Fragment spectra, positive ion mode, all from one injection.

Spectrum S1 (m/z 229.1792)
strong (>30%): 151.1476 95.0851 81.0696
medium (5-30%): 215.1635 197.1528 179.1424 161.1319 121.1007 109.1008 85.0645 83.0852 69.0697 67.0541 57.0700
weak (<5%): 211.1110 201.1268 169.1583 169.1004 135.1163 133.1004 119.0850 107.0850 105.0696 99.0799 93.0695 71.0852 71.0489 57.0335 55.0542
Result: C13H25O3+; most likely C13H24O3 as [M+H]+. No structure assigned. Estimated probability 0.96. Retention 619 s.
Peaks:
  m/z 57.0700 C4H9+
  m/z 67.0541 C5H7+
  m/z 69.0697 C5H9+
  m/z 71.0489 C4H7O+
  m/z 81.0696 C6H9+
  m/z 83.0852 C6H11+
  m/z 85.0645 C5H9O+
  m/z 95.0851 C7H11+
  m/z 109.1008 C8H13+
  m/z 119.0850 C9H11+
  m/z 121.1007 C9H13+
  m/z 151.1476 C11H19+ (loss of C2H6O3)
  m/z 161.1319 C12H17+ (loss of CH8O3)
  m/z 179.1424 C12H19O+ (loss of CH6O2)
  m/z 197.1528 C12H21O2+ (loss of CH4O)
  m/z 215.1635 C12H23O3+ (loss of CH2)

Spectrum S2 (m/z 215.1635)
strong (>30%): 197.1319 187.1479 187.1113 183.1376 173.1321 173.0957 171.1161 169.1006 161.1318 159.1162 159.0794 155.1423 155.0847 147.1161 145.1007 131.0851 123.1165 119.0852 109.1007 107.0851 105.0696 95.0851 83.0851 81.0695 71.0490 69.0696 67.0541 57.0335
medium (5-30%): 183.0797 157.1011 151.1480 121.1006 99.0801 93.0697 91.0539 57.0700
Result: Ion formula C12H23O3+; adduct and structure open. Estimated probability 0.97. Retention 615 s.
Peaks:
  m/z 57.0335 C3H5O+
  m/z 57.0700 C4H9+
  m/z 67.0541 C5H7+
  m/z 69.0696 C5H9+
  m/z 71.0490 C4H7O+
  m/z 81.0695 C6H9+
  m/z 83.0851 C6H11+
  m/z 91.0539 C7H7+
  m/z 93.0697 C7H9+
  m/z 95.0851 C7H11+
  m/z 99.0801 C6H11O+
  m/z 105.0696 C8H9+
  m/z 107.0851 C8H11+
  m/z 109.1007 C8H13+
  m/z 119.0852 C9H11+ (loss of C3H12O3)
  m/z 121.1006 C9H13+ (loss of C3H10O3)
  m/z 123.1165 C9H15+ (loss of C3H8O3)
  m/z 131.0851 C10H11+ (loss of C2H12O3)
  m/z 145.1007 C11H13+ (loss of CH10O3)
  m/z 147.1161 C11H15+ (loss of CH8O3)
  m/z 151.1480 C11H19+ (loss of CH2O2 + H2O)
  m/z 155.1423 C10H19O+ (loss of C2H4O2)
  m/z 161.1318 C12H17+ (loss of 3 H2O)
  m/z 183.1376 C11H19O2+ (loss of CH4O)

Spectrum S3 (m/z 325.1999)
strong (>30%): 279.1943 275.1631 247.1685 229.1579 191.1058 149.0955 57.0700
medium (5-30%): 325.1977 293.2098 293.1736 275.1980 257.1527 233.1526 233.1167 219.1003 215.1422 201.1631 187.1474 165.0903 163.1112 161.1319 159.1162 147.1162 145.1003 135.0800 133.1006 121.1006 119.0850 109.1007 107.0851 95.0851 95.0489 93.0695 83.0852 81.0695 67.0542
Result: Ion formula C18H29O5+; adduct and structure open. Estimated probability 1.00. Retention 614 s.
Peaks:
  m/z 57.0700 C4H9+
  m/z 67.0542 C5H7+
  m/z 81.0695 C6H9+
  m/z 83.0852 C6H11+
  m/z 93.0695 C7H9+
  m/z 95.0489 C6H7O+
  m/z 95.0851 C7H11+
  m/z 107.0851 C8H11+
  m/z 109.1007 C8H13+
  m/z 119.0850 C9H11+
  m/z 121.1006 C9H13+
  m/z 133.1006 C10H13+
  m/z 135.0800 C9H11O+
  m/z 145.1003 C11H13+
  m/z 147.1162 C11H15+
  m/z 149.0955 C10H13O+
  m/z 159.1162 C12H15+
  m/z 161.1319 C12H17+
  m/z 163.1112 C11H15O+
  m/z 165.0903 C10H13O2+
  m/z 187.1474 C14H19+
  m/z 191.1058 C12H15O2+
  m/z 201.1631 C15H21+
  m/z 215.1422 C15H19O+
  m/z 229.1579 C16H21O+ (loss of C2H8O4)
  m/z 233.1526 C15H21O2+ (loss of C3H8O3)
  m/z 247.1685 C16H23O2+ (loss of C2H6O3)
  m/z 257.1527 C17H21O2+ (loss of CH8O3)
  m/z 275.1631 C17H23O3+ (loss of CH6O2)
  m/z 279.1943 C17H27O3+ (loss of CH2O2)
  m/z 293.1736 C17H25O4+ (loss of CH4O)
  m/z 325.1977 precursor

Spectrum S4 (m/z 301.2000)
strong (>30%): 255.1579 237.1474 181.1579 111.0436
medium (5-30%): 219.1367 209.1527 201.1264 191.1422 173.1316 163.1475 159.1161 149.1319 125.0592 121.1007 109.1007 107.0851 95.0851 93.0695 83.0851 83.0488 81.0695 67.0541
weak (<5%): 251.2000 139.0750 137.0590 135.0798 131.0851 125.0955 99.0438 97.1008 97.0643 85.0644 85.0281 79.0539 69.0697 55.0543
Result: C16H29O5+; most likely C16H28O5 as [M+H]+. No structure assigned. Estimated probability 0.88. Retention 616 s.
Peaks:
  m/z 67.0541 C5H7+
  m/z 69.0697 C5H9+
  m/z 81.0695 C6H9+
  m/z 83.0488 C5H7O+
  m/z 83.0851 C6H11+
  m/z 93.0695 C7H9+
  m/z 95.0851 C7H11+
  m/z 97.0643 C6H9O+
  m/z 107.0851 C8H11+
  m/z 109.1007 C8H13+
  m/z 111.0436 C6H7O2+
  m/z 121.1007 C9H13+
  m/z 125.0592 C7H9O2+
  m/z 135.0798 C9H11O+
  m/z 139.0750 C8H11O2+
  m/z 149.1319 C11H17+
  m/z 159.1161 C12H15+
  m/z 163.1475 C12H19+
  m/z 173.1316 C13H17+
  m/z 181.1579 C12H21O+
  m/z 191.1422 C13H19O+
  m/z 201.1264 C14H17O+
  m/z 209.1527 C13H21O2+ (loss of C3H8O3)
  m/z 219.1367 C14H19O2+ (loss of C2H10O3)
  m/z 237.1474 C14H21O3+ (loss of C2H8O2)
  m/z 255.1579 C14H23O4+ (loss of C2H6O)

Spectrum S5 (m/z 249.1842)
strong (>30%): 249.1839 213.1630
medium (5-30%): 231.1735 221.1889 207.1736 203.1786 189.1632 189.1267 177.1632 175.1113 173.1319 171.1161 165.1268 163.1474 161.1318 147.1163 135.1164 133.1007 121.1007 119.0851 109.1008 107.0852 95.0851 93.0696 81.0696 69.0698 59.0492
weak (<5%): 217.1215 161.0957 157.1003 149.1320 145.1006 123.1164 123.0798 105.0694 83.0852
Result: Ion formula C16H25O2+; adduct and structure open. Possibly formed in the source. Estimated probability 1.00. Retention 610 s.
Peaks:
  m/z 59.0492 C3H7O+
  m/z 69.0698 C5H9+
  m/z 81.0696 C6H9+
  m/z 83.0852 C6H11+
  m/z 93.0696 C7H9+
  m/z 95.0851 C7H11+
  m/z 105.0694 C8H9+
  m/z 107.0852 C8H11+
  m/z 109.1008 C8H13+
  m/z 119.0851 C9H11+
  m/z 121.1007 C9H13+
  m/z 123.0798 C8H11O+
  m/z 123.1164 C9H15+
  m/z 133.1007 C10H13+
  m/z 135.1164 C10H15+
  m/z 145.1006 C11H13+
  m/z 147.1163 C11H15+
  m/z 149.1320 C11H17+
  m/z 161.0957 C11H13O+ (loss of C5H12O)
  m/z 161.1318 C12H17+ (loss of C4H8O2)
  m/z 163.1474 C12H19+ (loss of C4H6O2)
  m/z 165.1268 C11H17O+ (loss of C5H8O)
  m/z 171.1161 C13H15+ (loss of C3H10O2)
  m/z 173.1319 C13H17+ (loss of C3H8O2)
  m/z 175.1113 C12H15O+ (loss of C4H10O)
  m/z 177.1632 C13H21+ (loss of C3H4O2)
  m/z 189.1267 C13H17O+ (loss of C3H8O)
  m/z 189.1632 C14H21+ (loss of C2H4O2)
  m/z 203.1786 C15H23+ (loss of CH2O2)
  m/z 207.1736 C14H23O+ (loss of C2H2O)
  m/z 213.1630 C16H21+ (loss of 2 H2O)
  m/z 221.1889 C15H25O+ (loss of CO)
  m/z 231.1735 C16H23O+ (loss of H2O)
  m/z 249.1839 precursor

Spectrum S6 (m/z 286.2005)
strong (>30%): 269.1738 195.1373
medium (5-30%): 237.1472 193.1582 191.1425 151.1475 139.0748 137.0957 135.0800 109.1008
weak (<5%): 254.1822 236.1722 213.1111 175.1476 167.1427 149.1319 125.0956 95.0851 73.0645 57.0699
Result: Ion formula C15H28NO4+; adduct and structure open. Estimated probability 1.00. Retention 603 s.
Peaks:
  m/z 57.0699 C4H9+
  m/z 109.1008 C8H13+
  m/z 135.0800 C9H11O+
  m/z 137.0957 C9H13O+
  m/z 139.0748 C8H11O2+
  m/z 149.1319 C11H17+
  m/z 151.1475 C11H19+
  m/z 191.1425 C13H19O+ (loss of C2H9NO3)
  m/z 193.1582 C13H21O+ (loss of C2H7NO3)
  m/z 195.1373 C12H19O2+ (loss of C3H9NO2)
  m/z 237.1472 C14H21O3+ (loss of CH7NO)
  m/z 269.1738 C15H25O4+ (loss of NH3)

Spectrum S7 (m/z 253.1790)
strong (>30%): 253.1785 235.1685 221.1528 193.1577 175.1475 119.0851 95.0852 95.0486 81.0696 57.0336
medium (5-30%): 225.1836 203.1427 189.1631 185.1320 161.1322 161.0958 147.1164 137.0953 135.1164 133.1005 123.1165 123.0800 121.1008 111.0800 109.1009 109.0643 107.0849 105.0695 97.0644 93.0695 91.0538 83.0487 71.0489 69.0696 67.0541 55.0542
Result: Ion formula C15H25O3+; adduct and structure open. Estimated probability 1.00. Retention 606 s.
Peaks:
  m/z 55.0542 C4H7+
  m/z 57.0336 C3H5O+
  m/z 67.0541 C5H7+
  m/z 69.0696 C5H9+
  m/z 71.0489 C4H7O+
  m/z 81.0696 C6H9+
  m/z 83.0487 C5H7O+
  m/z 91.0538 C7H7+
  m/z 93.0695 C7H9+
  m/z 95.0486 C6H7O+
  m/z 95.0852 C7H11+
  m/z 97.0644 C6H9O+
  m/z 105.0695 C8H9+
  m/z 107.0849 C8H11+
  m/z 109.0643 C7H9O+
  m/z 109.1009 C8H13+
  m/z 111.0800 C7H11O+
  m/z 119.0851 C9H11+
  m/z 121.1008 C9H13+
  m/z 123.0800 C8H11O+
  m/z 123.1165 C9H15+
  m/z 133.1005 C10H13+
  m/z 135.1164 C10H15+
  m/z 137.0953 C9H13O+
  m/z 147.1164 C11H15+
  m/z 161.1322 C12H17+ (loss of C3H8O3)
  m/z 175.1475 C13H19+ (loss of C2H6O3)
  m/z 185.1320 C14H17+ (loss of CH8O3)
  m/z 189.1631 C14H21+ (loss of CH2O2 + H2O)
  m/z 193.1577 C13H21O+ (loss of C2H4O2)
  m/z 203.1427 C14H19O+ (loss of CH6O2)
  m/z 221.1528 C14H21O2+ (loss of CH4O)
  m/z 225.1836 C14H25O2+ (loss of CO)
  m/z 235.1685 C15H23O2+ (loss of H2O)
  m/z 253.1785 precursor

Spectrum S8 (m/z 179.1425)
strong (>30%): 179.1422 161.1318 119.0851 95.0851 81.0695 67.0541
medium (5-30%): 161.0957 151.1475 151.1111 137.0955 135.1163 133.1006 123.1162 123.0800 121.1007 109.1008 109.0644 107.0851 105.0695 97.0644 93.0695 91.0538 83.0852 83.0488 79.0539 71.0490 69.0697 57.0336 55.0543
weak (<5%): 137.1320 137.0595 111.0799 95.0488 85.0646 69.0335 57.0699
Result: Ion formula C12H19O+; adduct and structure open. Estimated probability 1.00. Retention 616 s.
Peaks:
  m/z 55.0543 C4H7+
  m/z 57.0336 C3H5O+
  m/z 67.0541 C5H7+
  m/z 69.0697 C5H9+
  m/z 71.0490 C4H7O+
  m/z 79.0539 C6H7+
  m/z 81.0695 C6H9+ (loss of C6H10O)
  m/z 83.0488 C5H7O+ (loss of C7H12)
  m/z 83.0852 C6H11+ (loss of C6H8O)
  m/z 91.0538 C7H7+ (loss of C5H12O)
  m/z 93.0695 C7H9+ (loss of C5H10O)
  m/z 95.0488 C6H7O+ (loss of C6H12)
  m/z 95.0851 C7H11+ (loss of C5H8O)
  m/z 97.0644 C6H9O+ (loss of C6H10)
  m/z 105.0695 C8H9+ (loss of C4H10O)
  m/z 107.0851 C8H11+ (loss of C4H8O)
  m/z 109.0644 C7H9O+ (loss of C5H10)
  m/z 109.1008 C8H13+ (loss of C4H6O)
  m/z 119.0851 C9H11+ (loss of C3H8O)
  m/z 121.1007 C9H13+ (loss of C3H6O)
  m/z 123.0800 C8H11O+ (loss of C4H8)
  m/z 123.1162 C9H15+ (loss of C3H4O)
  m/z 133.1006 C10H13+ (loss of C2H6O)
  m/z 135.1163 C10H15+ (loss of C2H4O)
  m/z 137.0955 C9H13O+ (loss of C3H6)
  m/z 151.1111 C10H15O+ (loss of C2H4)
  m/z 151.1475 C11H19+ (loss of CO)
  m/z 161.1318 C12H17+ (loss of H2O)
  m/z 179.1422 precursor

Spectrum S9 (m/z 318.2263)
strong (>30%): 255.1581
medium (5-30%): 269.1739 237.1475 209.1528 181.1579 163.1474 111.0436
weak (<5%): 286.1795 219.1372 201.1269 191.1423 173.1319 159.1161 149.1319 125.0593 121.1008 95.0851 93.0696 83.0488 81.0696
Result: Ion formula C16H32NO5+; adduct and structure open. Estimated probability 0.99. Retention 615 s.
Peaks:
  m/z 81.0696 C6H9+
  m/z 95.0851 C7H11+
  m/z 111.0436 C6H7O2+
  m/z 163.1474 C12H19+
  m/z 181.1579 C12H21O+
  m/z 209.1528 C13H21O2+
  m/z 219.1372 C14H19O2+ (loss of C2H13NO3)
  m/z 237.1475 C14H21O3+ (loss of C2H11NO2)
  m/z 255.1581 C14H23O4+ (loss of C2H9NO)
  m/z 269.1739 C15H25O4+ (loss of CH7NO)

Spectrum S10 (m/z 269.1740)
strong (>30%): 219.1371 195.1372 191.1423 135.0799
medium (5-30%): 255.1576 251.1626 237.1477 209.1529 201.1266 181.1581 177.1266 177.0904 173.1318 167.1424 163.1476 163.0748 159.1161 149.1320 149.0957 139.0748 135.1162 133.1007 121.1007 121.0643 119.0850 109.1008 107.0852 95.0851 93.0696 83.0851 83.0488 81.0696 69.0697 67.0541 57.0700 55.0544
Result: Ion formula C15H25O4+; adduct and structure open. Estimated probability 1.00. Retention 613 s.
Peaks:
  m/z 55.0544 C4H7+
  m/z 57.0700 C4H9+
  m/z 67.0541 C5H7+
  m/z 69.0697 C5H9+
  m/z 81.0696 C6H9+
  m/z 83.0488 C5H7O+
  m/z 83.0851 C6H11+
  m/z 93.0696 C7H9+
  m/z 95.0851 C7H11+
  m/z 107.0852 C8H11+
  m/z 109.1008 C8H13+
  m/z 119.0850 C9H11+
  m/z 121.0643 C8H9O+
  m/z 121.1007 C9H13+
  m/z 133.1007 C10H13+
  m/z 135.0799 C9H11O+
  m/z 135.1162 C10H15+
  m/z 139.0748 C8H11O2+
  m/z 149.0957 C10H13O+
  m/z 149.1320 C11H17+
  m/z 159.1161 C12H15+
  m/z 163.1476 C12H19+
  m/z 167.1424 C11H19O+
  m/z 173.1318 C13H17+ (loss of C2H8O4)
  m/z 177.1266 C12H17O+ (loss of C3H8O3)
  m/z 181.1581 C12H21O+ (loss of C3H4O3)
  m/z 191.1423 C13H19O+ (loss of C2H6O3)
  m/z 195.1372 C12H19O2+ (loss of C3H6O2)
  m/z 201.1266 C14H17O+ (loss of CH8O3)
  m/z 209.1529 C13H21O2+ (loss of C2H4O2)
  m/z 219.1371 C14H19O2+ (loss of CH6O2)
  m/z 237.1477 C14H21O3+ (loss of CH4O)
  m/z 251.1626 C15H23O3+ (loss of H2O)
  m/z 255.1576 C14H23O4+ (loss of CH2)

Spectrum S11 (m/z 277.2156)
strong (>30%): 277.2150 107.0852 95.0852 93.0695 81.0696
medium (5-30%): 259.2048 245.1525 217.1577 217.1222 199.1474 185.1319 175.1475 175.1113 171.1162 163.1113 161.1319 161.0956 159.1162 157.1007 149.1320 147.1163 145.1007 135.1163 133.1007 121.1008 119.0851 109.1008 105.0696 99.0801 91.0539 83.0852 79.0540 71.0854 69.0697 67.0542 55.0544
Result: Ion formula C18H29O2+; adduct and structure open. Estimated probability 1.00. Retention 607 s.
Peaks:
  m/z 55.0544 C4H7+
  m/z 67.0542 C5H7+
  m/z 69.0697 C5H9+
  m/z 71.0854 C5H11+
  m/z 79.0540 C6H7+
  m/z 81.0696 C6H9+
  m/z 83.0852 C6H11+
  m/z 91.0539 C7H7+
  m/z 93.0695 C7H9+
  m/z 95.0852 C7H11+
  m/z 99.0801 C6H11O+
  m/z 105.0696 C8H9+
  m/z 107.0852 C8H11+
  m/z 109.1008 C8H13+
  m/z 119.0851 C9H11+
  m/z 121.1008 C9H13+
  m/z 133.1007 C10H13+
  m/z 135.1163 C10H15+
  m/z 145.1007 C11H13+
  m/z 147.1163 C11H15+
  m/z 149.1320 C11H17+
  m/z 159.1162 C12H15+
  m/z 161.0956 C11H13O+
  m/z 161.1319 C12H17+
  m/z 163.1113 C11H15O+
  m/z 175.1113 C12H15O+
  m/z 175.1475 C13H19+
  m/z 199.1474 C15H19+ (loss of C3H10O2)
  m/z 217.1577 C15H21O+ (loss of C3H8O)
  m/z 259.2048 C18H27O+ (loss of H2O)
  m/z 277.2150 precursor

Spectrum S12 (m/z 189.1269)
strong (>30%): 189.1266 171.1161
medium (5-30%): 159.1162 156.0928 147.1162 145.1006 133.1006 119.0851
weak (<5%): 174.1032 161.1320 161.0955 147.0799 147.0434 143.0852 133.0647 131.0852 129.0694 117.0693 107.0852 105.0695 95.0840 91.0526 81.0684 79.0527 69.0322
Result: Ion formula C13H17O+; adduct and structure open. Possibly formed in the source. Estimated probability 1.00. Retention 605 s.
Peaks:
  m/z 105.0695 C8H9+ (loss of C5H8O)
  m/z 119.0851 C9H11+ (loss of C4H6O)
  m/z 133.1006 C10H13+ (loss of C3H4O)
  m/z 143.0852 C11H11+ (loss of C2H6O)
  m/z 145.1006 C11H13+ (loss of C2H4O)
  m/z 147.0799 C10H11O+ (loss of C3H6)
  m/z 147.1162 C11H15+ (loss of C2H2O)
  m/z 156.0928 C12H12+•
  m/z 159.1162 C12H15+ (loss of CH2O)
  m/z 161.0955 C11H13O+ (loss of C2H4)
  m/z 171.1161 C13H15+ (loss of H2O)
  m/z 189.1266 precursor

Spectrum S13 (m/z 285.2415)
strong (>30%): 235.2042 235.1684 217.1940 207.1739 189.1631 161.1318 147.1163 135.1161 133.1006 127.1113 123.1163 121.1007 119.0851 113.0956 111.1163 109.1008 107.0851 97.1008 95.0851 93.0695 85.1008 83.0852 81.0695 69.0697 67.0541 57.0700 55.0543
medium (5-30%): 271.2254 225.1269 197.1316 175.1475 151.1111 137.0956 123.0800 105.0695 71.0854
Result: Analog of Methyl 12-hydroxyoctadecanoate (CCCCCCC(O)CCCCCCCCCCC(=O)OC); mass difference -30.0470, -C2H6. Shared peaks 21, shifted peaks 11. Likely C17H32O3, observed as [M+H]+. Treat the relationship as a lead only. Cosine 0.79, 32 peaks. Retention 616 s.
Peaks:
  m/z 55.0543 C4H7+
  m/z 57.0700 C4H9+
  m/z 67.0541 C5H7+
  m/z 69.0697 C5H9+
  m/z 71.0854 C5H11+
  m/z 81.0695 C6H9+
  m/z 83.0852 C6H11+
  m/z 85.1008 C6H13+
  m/z 93.0695 C7H9+
  m/z 95.0851 C7H11+
  m/z 97.1008 C7H13+
  m/z 105.0695 C8H9+
  m/z 107.0851 C8H11+
  m/z 109.1008 C8H13+
  m/z 111.1163 C8H15+
  m/z 119.0851 C9H11+
  m/z 121.1007 C9H13+
  m/z 123.0800 C8H11O+
  m/z 123.1163 C9H15+
  m/z 133.1006 C10H13+
  m/z 135.1161 C10H15+
  m/z 137.0956 C9H13O+
  m/z 147.1163 C11H15+
  m/z 151.1111 C10H15O+
  m/z 217.1940 C16H25+ (loss of CH8O3)
  m/z 235.2042 C16H27O+ (loss of CH6O2)

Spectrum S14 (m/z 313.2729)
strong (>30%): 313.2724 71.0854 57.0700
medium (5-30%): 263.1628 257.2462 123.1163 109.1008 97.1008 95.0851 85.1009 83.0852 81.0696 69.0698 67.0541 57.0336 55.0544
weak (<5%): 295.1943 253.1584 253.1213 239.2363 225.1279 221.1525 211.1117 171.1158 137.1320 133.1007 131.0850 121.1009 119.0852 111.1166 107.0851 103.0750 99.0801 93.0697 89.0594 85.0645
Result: Ion formula C19H37O3+; adduct and structure open. Class: Glycerolipids. Estimated probability 1.00. Retention 607 s.
Peaks:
  m/z 55.0544 C4H7+
  m/z 57.0336 C3H5O+
  m/z 57.0700 C4H9+
  m/z 67.0541 C5H7+
  m/z 69.0698 C5H9+
  m/z 71.0854 C5H11+
  m/z 81.0696 C6H9+
  m/z 83.0852 C6H11+
  m/z 85.0645 C5H9O+
  m/z 85.1009 C6H13+
  m/z 93.0697 C7H9+
  m/z 95.0851 C7H11+
  m/z 97.1008 C7H13+
  m/z 99.0801 C6H11O+
  m/z 103.0750 C5H11O2+
  m/z 107.0851 C8H11+
  m/z 109.1008 C8H13+
  m/z 111.1166 C8H15+
  m/z 119.0852 C9H11+
  m/z 121.1009 C9H13+
  m/z 123.1163 C9H15+
  m/z 131.0850 C10H11+
  m/z 133.1007 C10H13+
  m/z 137.1320 C10H17+
  m/z 239.2363 C16H31O+ (loss of C3H6O2)
  m/z 257.2462 C16H33O2+ (loss of C3H4O)
  m/z 313.2724 precursor

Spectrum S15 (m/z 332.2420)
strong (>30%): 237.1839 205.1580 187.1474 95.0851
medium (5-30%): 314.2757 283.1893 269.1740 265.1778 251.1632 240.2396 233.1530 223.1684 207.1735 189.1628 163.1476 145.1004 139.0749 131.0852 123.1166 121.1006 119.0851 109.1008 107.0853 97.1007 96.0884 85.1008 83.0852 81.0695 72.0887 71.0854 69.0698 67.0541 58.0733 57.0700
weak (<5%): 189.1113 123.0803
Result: C17H34NO5+; most likely C17H30O5 as [M+NH4]+. No structure assigned. Estimated probability 0.97. Retention 614 s.
Peaks:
  m/z 57.0700 C4H9+
  m/z 67.0541 C5H7+
  m/z 69.0698 C5H9+
  m/z 71.0854 C5H11+
  m/z 81.0695 C6H9+
  m/z 83.0852 C6H11+
  m/z 85.1008 C6H13+
  m/z 95.0851 C7H11+
  m/z 97.1007 C7H13+
  m/z 107.0853 C8H11+
  m/z 109.1008 C8H13+
  m/z 119.0851 C9H11+
  m/z 121.1006 C9H13+
  m/z 123.0803 C8H11O+
  m/z 123.1166 C9H15+
  m/z 131.0852 C10H11+
  m/z 139.0749 C8H11O2+
  m/z 145.1004 C11H13+
  m/z 163.1476 C12H19+
  m/z 187.1474 C14H19+
  m/z 189.1113 C9H17O4+
  m/z 189.1628 C14H21+
  m/z 205.1580 C14H21O+
  m/z 207.1735 C14H23O+
  m/z 223.1684 C14H23O2+
  m/z 233.1530 C15H21O2+ (loss of C2H13NO3)
  m/z 237.1839 C15H25O2+ (loss of C2H9NO3)
  m/z 251.1632 C15H23O3+ (loss of C2H11NO2)
  m/z 269.1740 C15H25O4+ (loss of C2H9NO)
  m/z 283.1893 C16H27O4+ (loss of CH7NO)

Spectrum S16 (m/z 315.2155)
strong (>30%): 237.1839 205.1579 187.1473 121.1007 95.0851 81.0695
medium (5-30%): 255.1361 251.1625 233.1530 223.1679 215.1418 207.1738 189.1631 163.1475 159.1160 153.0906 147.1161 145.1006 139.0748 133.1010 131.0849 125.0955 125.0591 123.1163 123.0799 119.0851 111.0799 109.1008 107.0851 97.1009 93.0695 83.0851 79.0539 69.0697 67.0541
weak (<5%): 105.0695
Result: C17H31O5+; most likely C17H30O5 as [M+H]+. No structure assigned. Estimated probability 0.99. Retention 615 s.
Peaks:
  m/z 67.0541 C5H7+
  m/z 69.0697 C5H9+
  m/z 79.0539 C6H7+
  m/z 81.0695 C6H9+
  m/z 83.0851 C6H11+
  m/z 93.0695 C7H9+
  m/z 95.0851 C7H11+
  m/z 97.1009 C7H13+
  m/z 105.0695 C8H9+
  m/z 107.0851 C8H11+
  m/z 109.1008 C8H13+
  m/z 111.0799 C7H11O+
  m/z 119.0851 C9H11+
  m/z 121.1007 C9H13+
  m/z 123.0799 C8H11O+
  m/z 123.1163 C9H15+
  m/z 125.0591 C7H9O2+
  m/z 125.0955 C8H13O+
  m/z 131.0849 C10H11+
  m/z 133.1010 C10H13+
  m/z 139.0748 C8H11O2+
  m/z 145.1006 C11H13+
  m/z 147.1161 C11H15+
  m/z 153.0906 C9H13O2+
  m/z 159.1160 C12H15+
  m/z 163.1475 C12H19+
  m/z 187.1473 C14H19+
  m/z 189.1631 C14H21+
  m/z 205.1579 C14H21O+
  m/z 207.1738 C14H23O+
  m/z 215.1418 C15H19O+
  m/z 223.1679 C14H23O2+ (loss of C3H8O3)
  m/z 233.1530 C15H21O2+ (loss of C2H10O3)
  m/z 237.1839 C15H25O2+ (loss of C2H6O3)
  m/z 251.1625 C15H23O3+ (loss of C2H8O2)

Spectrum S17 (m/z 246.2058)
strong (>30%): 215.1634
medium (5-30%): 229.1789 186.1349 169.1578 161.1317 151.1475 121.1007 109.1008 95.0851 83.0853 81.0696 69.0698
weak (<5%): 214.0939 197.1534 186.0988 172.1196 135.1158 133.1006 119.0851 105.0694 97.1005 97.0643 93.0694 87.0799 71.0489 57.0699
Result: Ion formula C13H28NO3+; adduct and structure open. Estimated probability 1.00. Retention 611 s.
Peaks:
  m/z 69.0698 C5H9+
  m/z 81.0696 C6H9+
  m/z 83.0853 C6H11+
  m/z 95.0851 C7H11+
  m/z 109.1008 C8H13+
  m/z 121.1007 C9H13+
  m/z 151.1475 C11H19+ (loss of C2H9NO3)
  m/z 161.1317 C12H17+ (loss of CH11NO3)
  m/z 169.1578 C11H21O+ (loss of C2H7NO2)
  m/z 197.1534 C12H21O2+ (loss of CH7NO)
  m/z 215.1634 C12H23O3+ (loss of CH5N)
  m/z 229.1789 C13H25O3+ (loss of NH3)

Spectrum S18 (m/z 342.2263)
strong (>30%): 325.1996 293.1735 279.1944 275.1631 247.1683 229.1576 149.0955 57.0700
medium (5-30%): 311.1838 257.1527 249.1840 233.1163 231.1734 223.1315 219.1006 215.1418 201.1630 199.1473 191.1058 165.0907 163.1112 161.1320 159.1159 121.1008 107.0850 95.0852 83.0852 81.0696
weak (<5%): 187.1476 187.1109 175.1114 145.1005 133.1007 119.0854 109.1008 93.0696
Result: C18H32NO5+; most likely C18H28O5 as [M+NH4]+. No structure assigned. Estimated probability 0.99. Retention 615 s.
Peaks:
  m/z 57.0700 C4H9+
  m/z 81.0696 C6H9+
  m/z 83.0852 C6H11+
  m/z 93.0696 C7H9+
  m/z 95.0852 C7H11+
  m/z 107.0850 C8H11+
  m/z 109.1008 C8H13+
  m/z 119.0854 C9H11+
  m/z 121.1008 C9H13+
  m/z 133.1007 C10H13+
  m/z 145.1005 C11H13+
  m/z 149.0955 C10H13O+
  m/z 159.1159 C12H15+
  m/z 161.1320 C12H17+
  m/z 163.1112 C11H15O+
  m/z 165.0907 C10H13O2+
  m/z 175.1114 C12H15O+
  m/z 187.1109 C13H15O+
  m/z 187.1476 C14H19+
  m/z 199.1473 C15H19+
  m/z 201.1630 C15H21+
  m/z 215.1418 C15H19O+
  m/z 223.1315 C13H19O3+
  m/z 229.1576 C16H21O+
  m/z 231.1734 C16H23O+
  m/z 247.1683 C16H23O2+ (loss of C2H9NO3)
  m/z 249.1840 C16H25O2+ (loss of C2H7NO3)
  m/z 257.1527 C17H21O2+ (loss of CH11NO3)
  m/z 275.1631 C17H23O3+ (loss of CH9NO2)
  m/z 279.1944 C17H27O3+ (loss of CH5NO2)
  m/z 293.1735 C17H25O4+ (loss of CH7NO)
  m/z 311.1838 C17H27O5+ (loss of CH5N)
  m/z 325.1996 C18H29O5+ (loss of NH3)

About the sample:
Source given for the study: environmental samples
Preparation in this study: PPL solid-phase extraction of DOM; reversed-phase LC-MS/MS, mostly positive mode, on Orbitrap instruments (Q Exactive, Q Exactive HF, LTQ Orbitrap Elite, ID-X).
Method: laboratory 16
Material: algae extract 45% in marine DOM
Extract: PPL solid-phase extraction
Data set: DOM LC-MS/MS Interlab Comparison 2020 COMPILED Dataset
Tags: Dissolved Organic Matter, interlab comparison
